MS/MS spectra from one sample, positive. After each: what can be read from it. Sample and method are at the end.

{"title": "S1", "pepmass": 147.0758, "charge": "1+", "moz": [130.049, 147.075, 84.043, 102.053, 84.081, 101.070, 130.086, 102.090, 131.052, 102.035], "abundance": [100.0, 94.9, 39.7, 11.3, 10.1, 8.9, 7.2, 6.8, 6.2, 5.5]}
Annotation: Putatively Glutamine (C5H10N2O3, [M+H]+): N=C(O)CCC(N)C(=O)O. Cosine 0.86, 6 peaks. Retention time: 0.3 min.
Assigned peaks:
147.075 C5H11N2O3+ (precursor)
130.049 C5H8NO3+ (loss of NH3)
101.070 C4H9N2O+ (loss of CH2O2)
84.043 C4H6NO+ (loss of CH5NO2)

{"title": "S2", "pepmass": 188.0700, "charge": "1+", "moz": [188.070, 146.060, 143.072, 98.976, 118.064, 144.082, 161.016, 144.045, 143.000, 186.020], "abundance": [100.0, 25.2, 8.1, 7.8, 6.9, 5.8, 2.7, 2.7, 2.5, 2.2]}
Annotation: Composition C11H10NO2+; not identified further. Retention time: 2.8 min.
Assigned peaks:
188.070 C11H10NO2+ (precursor)
146.060 C9H8NO+ (loss of C2H2O)
144.082 C10H10N+ (loss of CO2)
144.045 C9H6NO+ (loss of C2H4O)
118.064 C8H8N+ (loss of C3H2O2)

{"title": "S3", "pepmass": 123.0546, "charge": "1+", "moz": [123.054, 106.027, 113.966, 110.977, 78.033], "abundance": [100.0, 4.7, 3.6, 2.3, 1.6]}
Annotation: Ion C6H7N2O+, likely [M+H]+ of C6H6N2O; structure open. Retention time: 2.9 min.
Candidates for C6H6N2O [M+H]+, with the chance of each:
0.48 Picolinamide, NC(=O)c1ccccn1
0.52 something else
Assigned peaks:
123.054 C6H7N2O+ (precursor)
106.027 C6H4NO+ (loss of NH3)
78.033 C5H4N+ (loss of CH3NO)

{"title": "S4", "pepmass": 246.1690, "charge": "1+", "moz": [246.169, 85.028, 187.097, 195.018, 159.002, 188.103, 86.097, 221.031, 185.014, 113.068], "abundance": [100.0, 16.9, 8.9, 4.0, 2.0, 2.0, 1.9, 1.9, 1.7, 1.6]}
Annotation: Composition C12H24NO4+; not identified further. Retention time: 3.6 min.
Assigned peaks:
246.169 C12H24NO4+ (precursor)
187.097 C9H15O4+ (loss of C3H9N)
86.097 C5H12N+
85.028 C4H5O2+

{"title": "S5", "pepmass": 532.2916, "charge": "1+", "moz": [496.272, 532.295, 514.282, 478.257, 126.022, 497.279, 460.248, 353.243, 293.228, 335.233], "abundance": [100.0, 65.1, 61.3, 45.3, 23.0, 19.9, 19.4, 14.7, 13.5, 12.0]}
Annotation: Ion C26H46NO8S+, likely [M+H]+ of C26H45NO8S; structure open. Likely class: Steroids and steroid derivatives. Retention time: 5.0 min.
Assigned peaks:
514.282 C26H44NO7S+ (loss of H2O)
496.272 C26H42NO6S+ (loss of 2 H2O)
293.228 C19H33S+
126.022 C2H8NO3S+

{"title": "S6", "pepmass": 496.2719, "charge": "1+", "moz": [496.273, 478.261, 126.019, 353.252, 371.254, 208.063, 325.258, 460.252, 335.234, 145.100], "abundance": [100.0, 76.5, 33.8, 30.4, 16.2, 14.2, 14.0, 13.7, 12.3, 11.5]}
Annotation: Composition C26H42NO6S+; not identified further. Retention time: 5.2 min.
Assigned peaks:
496.273 C26H42NO6S+ (precursor)
478.261 C26H40NO5S+ (loss of H2O)
460.252 C26H38NO4S+ (loss of 2 H2O)
353.252 C21H37O2S+
335.234 C24H31O+
325.258 C20H37OS+
208.063 C7H14NO4S+
145.100 C11H13+
126.019 C5H4NO3+

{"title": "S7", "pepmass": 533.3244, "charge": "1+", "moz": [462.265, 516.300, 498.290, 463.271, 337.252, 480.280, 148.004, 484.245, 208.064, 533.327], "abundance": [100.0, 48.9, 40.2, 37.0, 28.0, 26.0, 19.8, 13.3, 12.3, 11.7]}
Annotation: C26H45NO7S, [M+NH4]+: Taurocholic acid or an isomer (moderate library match). CC(CCC(=O)NCCS(=O)(=O)O)C1CCC2C3C(O)CC4CC(O)CCC4(C)C3CC(O)C12C. Retention time: 5.9 min.
Assigned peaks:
533.327 C26H49N2O7S+ (precursor)
516.300 C26H46NO7S+ (loss of NH3)
498.290 C26H44NO6S+ (loss of H2O + NH3)
480.280 C26H42NO5S+ (loss of 2 H2O + NH3)
462.265 C26H40NO4S+ (loss of H9NO3)
208.064 C7H14NO4S+

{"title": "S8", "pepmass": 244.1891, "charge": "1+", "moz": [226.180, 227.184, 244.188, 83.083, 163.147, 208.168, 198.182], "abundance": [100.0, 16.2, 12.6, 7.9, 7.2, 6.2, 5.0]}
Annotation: Ion C13H26NO3+, likely [M+H]+ of C13H25NO3; structure open. Retention time: 6.0 min.
Assigned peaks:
244.188 C13H26NO3+ (precursor)
226.180 C13H24NO2+ (loss of H2O)
208.168 C13H22NO+ (loss of 2 H2O)
163.147 C12H19+ (loss of CH7NO3)

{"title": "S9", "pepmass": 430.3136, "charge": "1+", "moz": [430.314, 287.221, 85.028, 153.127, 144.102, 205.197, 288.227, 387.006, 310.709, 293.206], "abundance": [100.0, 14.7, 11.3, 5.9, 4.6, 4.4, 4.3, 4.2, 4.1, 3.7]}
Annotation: Fragments are those of a acylcarnitine. Mass fits CAR 16:1;O2, C23H43NO6, as [M+H]+. The places of the oxygens and of any double bond are not determined. Retention time: 6.7 min.
Assigned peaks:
430.314 C23H44NO6+ (precursor)
287.221 C16H31O4+
153.127 C10H17O+
144.102 C7H14NO2+
85.028 C4H5O2+

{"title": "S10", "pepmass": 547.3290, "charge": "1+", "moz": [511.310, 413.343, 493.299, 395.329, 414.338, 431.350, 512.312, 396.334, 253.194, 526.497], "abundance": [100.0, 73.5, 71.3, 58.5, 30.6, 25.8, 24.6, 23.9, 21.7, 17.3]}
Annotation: Composition C28H51O8S+; not identified further. Retention time: 7.0 min.
Assigned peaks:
511.310 C28H47O6S+ (loss of 2 H2O)
493.299 C28H45O5S+ (loss of 3 H2O)
413.343 C25H49O2S+
253.194 C19H25+

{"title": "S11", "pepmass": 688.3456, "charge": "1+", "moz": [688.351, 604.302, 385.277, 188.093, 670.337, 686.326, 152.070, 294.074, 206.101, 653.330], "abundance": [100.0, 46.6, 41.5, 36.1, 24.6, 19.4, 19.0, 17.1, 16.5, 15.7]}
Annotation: Level 4: C33H46FN7O8 | [M+H]+. Retention time: 8.0 min.
Assigned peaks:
688.351 C33H47FN7O8+ (precursor)
670.337 C33H45FN7O7+ (loss of H2O)
653.330 C33H45N6O8+ (loss of H2FN)

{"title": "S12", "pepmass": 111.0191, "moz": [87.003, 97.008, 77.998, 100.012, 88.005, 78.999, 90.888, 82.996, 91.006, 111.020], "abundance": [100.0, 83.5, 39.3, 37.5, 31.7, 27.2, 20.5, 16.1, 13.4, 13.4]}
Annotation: No confident match or formula. Retention time: 8.1 min.

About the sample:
Sample origin: Mus musculus
Mass spectrometer: maXis
Preparation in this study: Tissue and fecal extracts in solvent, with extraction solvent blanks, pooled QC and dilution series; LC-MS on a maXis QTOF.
Study: CalTech murine model autism study
